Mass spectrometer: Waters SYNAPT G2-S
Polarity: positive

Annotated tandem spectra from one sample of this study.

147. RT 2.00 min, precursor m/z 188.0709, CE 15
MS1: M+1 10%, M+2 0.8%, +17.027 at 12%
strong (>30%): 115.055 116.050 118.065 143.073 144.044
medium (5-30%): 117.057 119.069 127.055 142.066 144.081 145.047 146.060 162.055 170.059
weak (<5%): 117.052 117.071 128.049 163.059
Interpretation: Assigned ions: 144.044 C9H6NO+, 118.065 C8H8N+, 116.050 C8H6N+, 115.055 C9H7+. The ion is C11H10NO2+. (p = 0.96)

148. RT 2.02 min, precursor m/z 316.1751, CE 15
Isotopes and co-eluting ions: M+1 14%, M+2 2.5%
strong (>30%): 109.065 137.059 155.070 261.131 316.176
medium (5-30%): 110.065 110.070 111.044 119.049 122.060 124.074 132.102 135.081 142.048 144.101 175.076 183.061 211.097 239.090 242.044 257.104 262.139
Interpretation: The ion is C15H26NO6+. Likely class: Fatty Acyls. (p = 0.97)

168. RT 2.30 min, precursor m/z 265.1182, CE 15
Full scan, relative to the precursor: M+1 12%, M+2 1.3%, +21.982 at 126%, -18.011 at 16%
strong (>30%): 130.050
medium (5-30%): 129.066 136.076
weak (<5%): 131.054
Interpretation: Peaks explained: 136.076 C8H10NO+, 130.050 C5H8NO3+, 129.066 C5H9N2O2+. Phenylacetylglutamine, NC(=O)CCC(NC(=O)Cc1ccccc1)C(=O)O; C13H16N2O4, [M+H]+. No standard was run. Likely class: Carboxylic acids and derivatives. (p = 0.94).
Chance of each structure for C13H16N2O4 [M+H]+: Phenylacetylglutamine, NC(=O)CCC(NC(=O)Cc1ccccc1)C(=O)O: 94%; none of these: 6%

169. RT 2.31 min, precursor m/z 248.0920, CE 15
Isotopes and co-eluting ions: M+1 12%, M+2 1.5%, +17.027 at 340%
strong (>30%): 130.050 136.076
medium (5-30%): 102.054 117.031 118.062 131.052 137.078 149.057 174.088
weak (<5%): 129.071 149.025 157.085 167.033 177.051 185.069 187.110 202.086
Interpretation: Tentative composition C13H14NO4+. (p = 0.86).
Chance of each structure for C13H15NO5 [M+H-H2O]+: N-Phenylacetylglutamic acid, O=C(O)CCC(NC(=O)Cc1ccccc1)C(=O)O: 32%; none of these: 68%

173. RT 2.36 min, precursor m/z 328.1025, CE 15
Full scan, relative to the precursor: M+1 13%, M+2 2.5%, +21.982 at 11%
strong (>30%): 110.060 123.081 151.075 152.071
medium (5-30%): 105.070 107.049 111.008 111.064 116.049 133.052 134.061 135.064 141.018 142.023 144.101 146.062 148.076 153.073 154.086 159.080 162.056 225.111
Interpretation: C14H18NO8+; most likely C14H17NO8 as [M+H]+. No structure assigned. (p = 0.95).
Chance of each structure for C14H17NO8 [M+H]+: Acetaminophen glucuronide, CC(=O)Nc1ccc(OC2OC(C(=O)O)C(O)C(O)C2O)cc1: 11%; CC(=O)Nc1ccccc1OC1OC(C(=O)O)C(O)C(O)C1O: 5%; none of these: 84%

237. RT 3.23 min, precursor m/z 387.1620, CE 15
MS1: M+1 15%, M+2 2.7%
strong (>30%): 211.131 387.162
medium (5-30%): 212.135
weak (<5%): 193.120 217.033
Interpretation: C16H28NaO9+; most likely C16H28O9 as [M+Na]+. No structure assigned. (p = 0.98)

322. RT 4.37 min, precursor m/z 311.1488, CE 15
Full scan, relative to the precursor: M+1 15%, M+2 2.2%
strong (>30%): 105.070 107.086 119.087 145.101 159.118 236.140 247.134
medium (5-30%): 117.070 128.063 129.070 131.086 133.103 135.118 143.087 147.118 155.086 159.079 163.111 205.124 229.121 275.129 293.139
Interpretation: C16H23O6+; most likely C16H22O6 as [M+H]+. No structure assigned. (p = 0.89)

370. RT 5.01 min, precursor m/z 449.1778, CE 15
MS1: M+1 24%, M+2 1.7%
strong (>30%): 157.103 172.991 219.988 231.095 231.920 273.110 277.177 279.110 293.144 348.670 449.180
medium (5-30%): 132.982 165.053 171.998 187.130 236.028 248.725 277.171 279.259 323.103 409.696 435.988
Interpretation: No confident match or formula.

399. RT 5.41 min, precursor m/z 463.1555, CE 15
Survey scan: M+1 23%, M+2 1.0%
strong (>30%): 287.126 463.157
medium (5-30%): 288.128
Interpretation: C21H28NaO10+; most likely C21H28O10 as [M+Na]+. No structure assigned. (p = 0.97).
Chance of each structure for C21H28O10 [M+Na]+: gamma-CEHC glucuronide, Cc1c(OC2OC(C(=O)O)C(O)C(O)C2O)cc2c(c1C)OC(C)(CCC(=O)O)CC2: 44%; none of these: 56%

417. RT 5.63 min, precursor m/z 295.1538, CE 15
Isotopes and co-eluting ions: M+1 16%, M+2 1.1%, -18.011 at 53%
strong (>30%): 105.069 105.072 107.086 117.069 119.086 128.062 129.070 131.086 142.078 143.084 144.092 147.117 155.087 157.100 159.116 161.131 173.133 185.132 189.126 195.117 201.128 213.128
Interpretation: C16H23O5+; most likely C16H22O5 as [M+H]+. No structure assigned. (p = 0.91)

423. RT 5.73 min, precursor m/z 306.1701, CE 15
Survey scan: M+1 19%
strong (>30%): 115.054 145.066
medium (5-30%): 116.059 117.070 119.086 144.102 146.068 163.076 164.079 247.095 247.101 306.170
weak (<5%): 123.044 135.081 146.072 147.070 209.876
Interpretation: Peaks explained: 163.076 C10H11O2+, 145.066 C10H9O+, 117.070 C9H9+, 115.054 C9H7+. The ion is C17H24NO4+. (p = 0.99)

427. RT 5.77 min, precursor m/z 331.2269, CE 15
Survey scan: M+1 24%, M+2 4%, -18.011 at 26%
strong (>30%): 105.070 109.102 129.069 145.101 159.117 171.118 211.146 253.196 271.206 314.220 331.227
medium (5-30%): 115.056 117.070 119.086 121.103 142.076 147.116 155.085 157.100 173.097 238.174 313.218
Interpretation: The ion is C21H31O3+. (p = 1.00)
